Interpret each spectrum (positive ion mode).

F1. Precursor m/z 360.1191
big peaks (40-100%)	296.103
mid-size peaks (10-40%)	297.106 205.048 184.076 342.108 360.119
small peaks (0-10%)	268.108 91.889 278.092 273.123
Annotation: Best ion formula, uncertain: C17H18N3O6+. Estimated probability 0.75. Eluted at 185 s.
Peaks: 184.076: C12H10NO+; 205.048: C9H7N3O3+•; 268.108: C15H14N3O2+ (C2H4O4 lost); 273.123: C15H17N2O3+ (C2HNO3 lost); 278.092: C16H12N3O2+ (CH6O4 lost); 296.103: C16H14N3O3+ (CH2O2 + H2O lost); 342.108: C17H16N3O5+ (H2O lost); 360.119: C17H18N3O6+ precursor

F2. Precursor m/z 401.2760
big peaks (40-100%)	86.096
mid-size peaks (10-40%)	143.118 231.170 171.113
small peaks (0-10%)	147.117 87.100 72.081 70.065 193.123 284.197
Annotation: C19H37N4O5+; most likely C19H36N4O5 as [M+H]+. No structure assigned. Estimated probability 0.97. Eluted at 164 s.
Peaks: 70.065: C4H8N+; 72.081: C4H10N+; 86.096: C5H12N+; 143.118: C7H15N2O+; 147.117: C11H15+; 171.113: C8H15N2O2+; 193.123: C12H17O2+; 231.170: C11H23N2O3+; 284.197: C14H26N3O3+

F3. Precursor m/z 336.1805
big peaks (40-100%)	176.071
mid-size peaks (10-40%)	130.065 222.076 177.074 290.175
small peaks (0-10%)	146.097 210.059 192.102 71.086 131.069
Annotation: C18H26NO5+; most likely C18H25NO5 as [M+H]+. No structure assigned. Class: Carboxylic acids and derivatives. Estimated probability 0.98. Eluted at 206 s.
Peaks: 71.086: C5H11+; 130.065: C9H8N+; 146.097: C10H12N+; 176.071: C10H10NO2+; 192.102: C11H14NO2+; 222.076: C11H12NO4+; 290.175: C17H24NO3+ (CH2O2 lost)
Possible structures for C18H25NO5 [M+H]+ (probability): CCCCCC(=O)CC(NC(Cc1ccccc1)C(=O)O)C(=O)O (in silico), p=17%; something else, p=83%

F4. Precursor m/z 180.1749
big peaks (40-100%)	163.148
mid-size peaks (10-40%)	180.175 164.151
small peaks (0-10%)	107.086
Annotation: The ion is C12H22N+. Class: Organonitrogen compounds. Estimated probability 1.00. Eluted at 182 s.
Peaks: 107.086: C8H11+ (C4H11N lost); 163.148: C12H19+ (NH3 lost); 180.175: C12H22N+ precursor

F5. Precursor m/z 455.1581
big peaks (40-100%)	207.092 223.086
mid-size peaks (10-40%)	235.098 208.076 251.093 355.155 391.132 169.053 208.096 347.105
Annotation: C22H24ClN6O3+; most likely C22H23ClN6O3 as [M+H]+. No structure assigned. Class: Azoles. Estimated probability 0.95. Eluted at 193 s.
Peaks: 169.053: C8H10ClN2+; 207.092: C14H11N2+; 208.076: C14H10NO+; 223.086: C14H11N2O+; 235.098: C14H11N4+; 251.093: C14H11N4O+; 347.105: C20H16ClN4+; 355.155: C22H19N4O+

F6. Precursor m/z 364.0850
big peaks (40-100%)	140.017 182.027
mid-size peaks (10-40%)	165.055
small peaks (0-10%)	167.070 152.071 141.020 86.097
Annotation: C17H18NO6S+; most likely C17H17NO6S as [M+H]+. No structure assigned. Estimated probability 0.96. Eluted at 164 s.
Peaks: 86.097: C5H12N+; 140.017: C6H6NOS+; 152.071: C8H10NO2+; 165.055: C9H9O3+; 167.070: C9H11O3+; 182.027: C8H8NO2S+

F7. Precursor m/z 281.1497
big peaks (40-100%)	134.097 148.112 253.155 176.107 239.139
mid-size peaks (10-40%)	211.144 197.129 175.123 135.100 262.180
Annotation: The ion is C14H21N2O4+. Class: Carboxylic acids and derivatives. Estimated probability 0.98. Eluted at 187 s.
Peaks: 134.097: C9H12N+; 148.112: C10H14N+; 175.123: C11H15N2+; 176.107: C11H14NO+; 197.129: C10H17N2O2+ (C4H4O2 lost); 211.144: C11H19N2O2+ (C3H2O2 lost); 239.139: C12H19N2O3+ (C2H2O lost); 253.155: C13H21N2O3+ (CO lost)
Possible structures for C14H20N2O4 [M+H]+ (probability): CC(=O)NC(CCCCn1c(C)ccc1C=O)C(=O)O (in silico), p=14%; CC(=O)NC1C=CC(CCC(NC(C)=O)C(=O)O)C=C1, p=9%; CC(=O)NC(CCCCn1cccc1C(C)=O)C(=O)O (in silico), p=4%; something else, p=73%

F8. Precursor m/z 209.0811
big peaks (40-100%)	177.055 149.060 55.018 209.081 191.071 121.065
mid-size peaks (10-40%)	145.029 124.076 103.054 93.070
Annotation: The ion is C11H13O4+. Estimated probability 1.00. Eluted at 182 s.
Peaks: 55.018: C3H3O+; 93.070: C7H9+; 103.054: C8H7+; 121.065: C8H9O+ (C3H4O3 lost); 145.029: C9H5O2+ (C2H8O2 lost); 149.060: C9H9O2+ (C2H4O2 lost); 177.055: C10H9O3+ (CH4O lost); 191.071: C11H11O3+ (H2O lost); 209.081: C11H13O4+ precursor

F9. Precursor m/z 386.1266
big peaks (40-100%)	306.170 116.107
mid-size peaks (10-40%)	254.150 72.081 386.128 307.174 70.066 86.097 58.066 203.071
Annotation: C17H24NO7S+; most likely C17H23NO7S as [M+H]+. No structure assigned. Estimated probability 0.94. Eluted at 164 s.
Peaks: 58.066: C3H8N+; 70.066: C4H8N+; 72.081: C4H10N+; 86.097: C5H12N+; 116.107: C6H14NO+; 203.071: C12H11O3+; 306.170: C17H24NO4+ (SO3 lost); 386.128: C17H24NO7S+ precursor

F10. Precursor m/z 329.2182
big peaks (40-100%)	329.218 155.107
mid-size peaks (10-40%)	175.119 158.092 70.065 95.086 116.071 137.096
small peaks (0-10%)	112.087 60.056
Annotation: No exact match. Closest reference: a known compound, CCCC=CC(=O)NC(CCCNC(=N)N)C(=O)O ([M+H]+ 271.1765), shifted by +58.0419 (+C3H6O). (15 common, 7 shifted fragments) So [M+H]+ of C15H28N4O4. Treat the relationship as a lead only. Eluted at 166 s.
Peaks: 70.065: C4H8N+; 112.087: C5H10N3+; 116.071: C5H10NO2+; 137.096: C9H13O+; 155.107: C9H15O2+; 158.092: C6H12N3O2+; 175.119: C6H15N4O2+; 329.218: C15H29N4O4+ precursor

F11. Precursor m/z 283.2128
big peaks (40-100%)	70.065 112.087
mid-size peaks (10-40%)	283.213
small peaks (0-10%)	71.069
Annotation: Level 4: C14H26N4O2 | [M+H]+. Eluted at 165 s.
Peaks: 70.065: C4H8N+; 112.087: C5H10N3+; 283.213: C14H27N4O2+ precursor

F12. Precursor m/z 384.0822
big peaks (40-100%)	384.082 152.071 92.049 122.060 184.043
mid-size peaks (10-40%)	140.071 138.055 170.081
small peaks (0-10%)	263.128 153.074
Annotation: C16H16F2N3O4S+; most likely C16H15F2N3O4S as [M+H]+. No structure assigned. Class: Benzimidazoles. Estimated probability 0.91. Eluted at 174 s.
Peaks: 92.049: C6H6N+; 122.060: C7H8NO+; 138.055: C7H8NO2+; 152.071: C8H10NO2+; 184.043: C8H10NO2S+; 384.082: C16H16F2N3O4S+ precursor
Possible structures for C16H15F2N3O4S [M+H]+ (probability): COc1ccnc(CSn2cnc3c2CCC2=C3OC(F)(F)O2)c1OC, p=16%; COc1ccnc(CSc2nc3cc(OC(F)F)c(O)cc3[nH]2)c1OC (in silico), p=9%; Pantoprazole, COc1ccnc(CS(=O)c2nc3cc(OC(F)F)ccc3[nH]2)c1OC, p=4%; something else, p=71%

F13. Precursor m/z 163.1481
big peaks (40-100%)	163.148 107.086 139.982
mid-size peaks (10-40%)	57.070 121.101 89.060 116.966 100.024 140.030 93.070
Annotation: The ion is C12H19+. Estimated probability 0.99. Eluted at 183 s.
Peaks: 57.070: C4H9+; 93.070: C7H9+ (C5H10 lost); 107.086: C8H11+ (C4H8 lost); 121.101: C9H13+ (C3H6 lost); 163.148: C12H19+ precursor

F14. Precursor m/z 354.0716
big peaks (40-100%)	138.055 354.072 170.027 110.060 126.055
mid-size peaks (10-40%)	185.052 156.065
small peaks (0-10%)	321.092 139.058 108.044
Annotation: Tentative: 4'-O-Demethyl pantoprazole sulfide (C15H13F2N3O3S, [M+H]+), COc1c(CSc2nc3ccc(OC(F)F)cc3[nH]2)[nH]ccc1=O, or a close isomer. Eluted at 194 s.
Peaks: 108.044: C6H6NO+; 110.060: C6H8NO+; 126.055: C6H8NO2+; 170.027: C7H8NO2S+; 185.052: C8H7F2N2O+; 354.072: C15H14F2N3O3S+ precursor

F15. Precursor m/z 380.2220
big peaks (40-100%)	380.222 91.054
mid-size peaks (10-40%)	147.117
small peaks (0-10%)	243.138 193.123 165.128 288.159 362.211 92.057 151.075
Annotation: C24H29NO3, [M+H]+: donepezil or an isomer (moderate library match). c1c(OC)c(OC)cc2c1C(=O)C(CC1CCN(Cc3ccccc3)CC1)C2. (Organoheterocyclic compounds > Piperidines). Eluted at 198 s.
Peaks: 91.054: C7H7+; 151.075: C9H11O2+; 243.138: C16H19O2+; 288.159: C17H22NO3+ (C7H8 lost); 362.211: C24H28NO2+ (H2O lost); 380.222: C24H30NO3+ precursor

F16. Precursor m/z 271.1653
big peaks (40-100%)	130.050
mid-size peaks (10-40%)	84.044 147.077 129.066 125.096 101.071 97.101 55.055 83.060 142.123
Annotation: C13H23N2O4+; most likely C13H22N2O4 as [M+H]+. No structure assigned. Class: Carboxylic acids and derivatives. Estimated probability 0.91. Eluted at 181 s.
Peaks: 55.055: C4H7+; 83.060: C4H7N2+; 84.044: C4H6NO+; 97.101: C7H13+; 101.071: C4H9N2O+; 125.096: C8H13O+; 129.066: C5H9N2O2+; 130.050: C5H8NO3+; 142.123: C8H16NO+; 147.077: C5H11N2O3+

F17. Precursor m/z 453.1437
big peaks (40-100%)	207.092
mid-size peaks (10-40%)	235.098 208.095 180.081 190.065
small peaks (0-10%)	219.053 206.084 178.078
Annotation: The ion is C22H22ClN6O3+. Estimated probability 0.93. Eluted at 209 s.
Peaks: 180.081: C13H10N+; 190.065: C14H8N+; 207.092: C14H11N2+; 219.053: C8H12ClN2O3+; 235.098: C14H11N4+

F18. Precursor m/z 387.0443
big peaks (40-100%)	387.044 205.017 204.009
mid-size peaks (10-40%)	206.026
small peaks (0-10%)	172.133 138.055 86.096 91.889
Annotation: The ion is C16H16N2NaO4S2+. Class: Benzene and substituted derivatives. Estimated probability 0.95. Eluted at 185 s.
Peaks: 138.055: C7H8NO2+; 204.009: C8H7NNaO2S+; 205.017: C8H8NNaO2S+•; 206.026: C8H9NNaO2S+; 387.044: C16H16N2NaO4S2+ precursor

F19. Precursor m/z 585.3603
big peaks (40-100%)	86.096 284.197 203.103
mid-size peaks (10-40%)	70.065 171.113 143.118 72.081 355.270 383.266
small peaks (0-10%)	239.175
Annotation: C27H49N6O8+; most likely C27H48N6O8 as [M+H]+. No structure assigned. Estimated probability 0.99. Eluted at 168 s.
Peaks: 70.065: C4H8N+; 72.081: C4H10N+; 86.096: C5H12N+; 143.118: C7H15N2O+; 171.113: C8H15N2O2+; 203.103: C8H15N2O4+; 239.175: C13H23N2O2+; 284.197: C14H26N3O3+; 355.270: C18H35N4O3+; 383.266: C19H35N4O4+

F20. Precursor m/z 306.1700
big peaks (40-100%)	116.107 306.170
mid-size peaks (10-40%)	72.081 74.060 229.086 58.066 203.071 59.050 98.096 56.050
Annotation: C17H24NO4+; most likely C17H23NO4 as [M+H]+. No structure assigned. Estimated probability 0.99. Eluted at 166 s.
Peaks: 56.050: C3H6N+; 58.066: C3H8N+; 59.050: C3H7O+; 72.081: C4H10N+; 74.060: C3H8NO+; 98.096: C6H12N+; 116.107: C6H14NO+; 203.071: C12H11O3+; 229.086: C14H13O3+ (C3H11NO lost); 306.170: C17H24NO4+ precursor

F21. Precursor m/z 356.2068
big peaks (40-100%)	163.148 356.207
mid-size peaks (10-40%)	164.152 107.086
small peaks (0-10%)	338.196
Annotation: The ion is C18H30NO6+. Class: Organooxygen compounds. Estimated probability 0.96. Eluted at 182 s.
Peaks: 107.086: C8H11+; 163.148: C12H19+; 338.196: C18H28NO5+ (H2O lost); 356.207: C18H30NO6+ precursor

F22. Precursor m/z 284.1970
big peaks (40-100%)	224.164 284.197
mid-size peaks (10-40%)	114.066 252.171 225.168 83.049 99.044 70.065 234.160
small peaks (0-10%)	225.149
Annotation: Formula C14H25N3O3 ([M+H]+), rings plus double bonds: 4. No structure assigned. Eluted at 179 s.
Peaks: 70.065: C4H8N+; 83.049: C5H7O+; 99.044: C5H7O2+; 114.066: C4H8N3O+; 224.164: C13H22NO2+ (CH4N2O lost); 225.149: C13H21O3+ (CH5N3 lost); 234.160: C13H20N3O+ (CH6O2 lost); 252.171: C13H22N3O2+ (CH4O lost); 284.197: C14H26N3O3+ precursor

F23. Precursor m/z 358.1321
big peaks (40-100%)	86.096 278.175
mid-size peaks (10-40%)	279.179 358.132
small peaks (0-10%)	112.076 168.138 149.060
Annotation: C16H24NO6S+; most likely C16H23NO6S as [M+H]+. No structure assigned. Estimated probability 0.96. Eluted at 207 s.
Peaks: 86.096: C5H12N+; 112.076: C6H10NO+; 149.060: C9H9O2+; 168.138: C10H18NO+; 278.175: C16H24NO3+ (SO3 lost); 358.132: C16H24NO6S+ precursor
Possible structures for C16H23NO6S [M+H]+ (probability): Desmethyltetrahydropiperine sulfate, O=C(CCCCc1ccc(O)c(OS(=O)(=O)O)c1)N1CCCCC1, p=50%; O=C(CCCCc1ccc(OS(=O)(=O)O)c(O)c1)N1CCCCC1 (in silico), p=3%; something else, p=47%

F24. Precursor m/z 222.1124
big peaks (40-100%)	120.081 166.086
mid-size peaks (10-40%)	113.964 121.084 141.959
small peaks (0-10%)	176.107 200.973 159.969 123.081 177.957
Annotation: [M+H]+ of C12H15NO3; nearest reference C(Cc1ccccc1)(NC(=O)CC)C(=O)O, or a close isomer. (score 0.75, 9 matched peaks). Eluted at 181 s.
Peaks: 120.081: C8H10N+; 166.086: C9H12NO2+ (C3H4O lost); 176.107: C11H14NO+ (CH2O2 lost)

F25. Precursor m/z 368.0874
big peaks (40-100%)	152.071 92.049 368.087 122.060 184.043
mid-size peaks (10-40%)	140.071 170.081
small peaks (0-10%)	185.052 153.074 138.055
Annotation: Neutral formula C16H15F2N3O3S ([M+H]+); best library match Pantoprazole sulfide, SMILES COc1ccnc(CSc2nc3cc(OC(F)F)ccc3[nH]2)c1OC. Isomers are not excluded. Eluted at 200 s.
Peaks: 92.049: C6H6N+; 122.060: C7H8NO+; 152.071: C8H10NO2+ from *Cc1nccc(OC)c1OC; 185.052: C8H7F2N2O+ from *c1nc2cc(OC(F)F)ccc2[nH]1; 368.087: C16H16F2N3O3S+ precursor

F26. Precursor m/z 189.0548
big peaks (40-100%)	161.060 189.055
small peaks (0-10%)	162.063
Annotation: The ion is C11H9O3+. Class: Naphthalenes. Estimated probability 1.00. Eluted at 197 s.
Peaks: 161.060: C10H9O2+ (CO lost); 189.055: C11H9O3+ precursor
Possible structures for C11H8O3 [M+H]+ (probability): 4-Methoxy-1,2-naphthoquinone, COC1=CC(=O)C(=O)c2ccccc21, p=18%; 2-Methoxy-1,4-naphthoquinone, COC1=CC(=O)c2ccccc2C1=O, p=11%; something else, p=71%

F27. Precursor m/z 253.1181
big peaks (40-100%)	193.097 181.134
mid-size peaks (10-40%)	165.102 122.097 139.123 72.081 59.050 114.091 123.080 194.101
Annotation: C12H17N2O4+; most likely C12H16N2O4 as [M+H]+. No structure assigned. Estimated probability 0.94. Eluted at 170 s.
Peaks: 59.050: C3H7O+; 72.081: C4H10N+; 114.091: C6H12NO+; 122.097: C8H12N+; 123.080: C8H11O+; 139.123: C8H15N2+; 165.102: C9H13N2O+ (C3H4O3 lost); 181.134: C10H17N2O+ (C2O3 lost); 193.097: C10H13N2O2+ (C2H4O2 lost)
Possible structures for C12H16N2O4 [M+H]+ (probability): CC(=O)NCCCCn1c(C=O)ccc1C(=O)O (in silico), p=22%; something else, p=78%

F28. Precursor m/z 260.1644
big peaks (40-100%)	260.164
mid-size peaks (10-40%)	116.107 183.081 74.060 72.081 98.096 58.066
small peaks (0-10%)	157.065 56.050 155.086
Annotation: C16H22NO2+; most likely C16H21NO2 as [M+H]+. No structure assigned. Class: Naphthalenes. Estimated probability 1.00. Eluted at 194 s.
Peaks: 56.050: C3H6N+; 58.066: C3H8N+; 72.081: C4H10N+; 74.060: C3H8NO+; 98.096: C6H12N+; 116.107: C6H14NO+; 155.086: C12H11+; 157.065: C11H9O+; 183.081: C13H11O+ (C3H11NO lost); 260.164: C16H22NO2+ precursor

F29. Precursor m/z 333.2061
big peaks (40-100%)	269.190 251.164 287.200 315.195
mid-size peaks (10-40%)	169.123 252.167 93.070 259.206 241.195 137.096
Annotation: Level 4: C20H29O4+. Eluted at 179 s.
Peaks: 93.070: C7H9+; 137.096: C9H13O+; 169.123: C10H17O2+; 241.195: C18H25+ (C2H4O4 lost); 251.164: C15H23O3+ (C5H6O lost); 259.206: C18H27O+ (C2H2O3 lost); 269.190: C19H25O+ (CH2O2 + H2O lost); 287.200: C19H27O2+ (CH2O2 lost); 315.195: C20H27O3+ (H2O lost)

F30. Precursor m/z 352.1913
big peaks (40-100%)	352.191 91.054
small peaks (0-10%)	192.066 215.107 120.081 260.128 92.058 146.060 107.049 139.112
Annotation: The ion is C22H26NO3+. Estimated probability 1.00. Eluted at 173 s.
Peaks: 91.054: C7H7+; 107.049: C7H7O+; 120.081: C8H10N+; 139.112: C9H15O+; 146.060: C9H8NO+; 192.066: C10H10NO3+; 215.107: C14H15O2+; 260.128: C15H18NO3+ (C7H8 lost); 352.191: C22H26NO3+ precursor
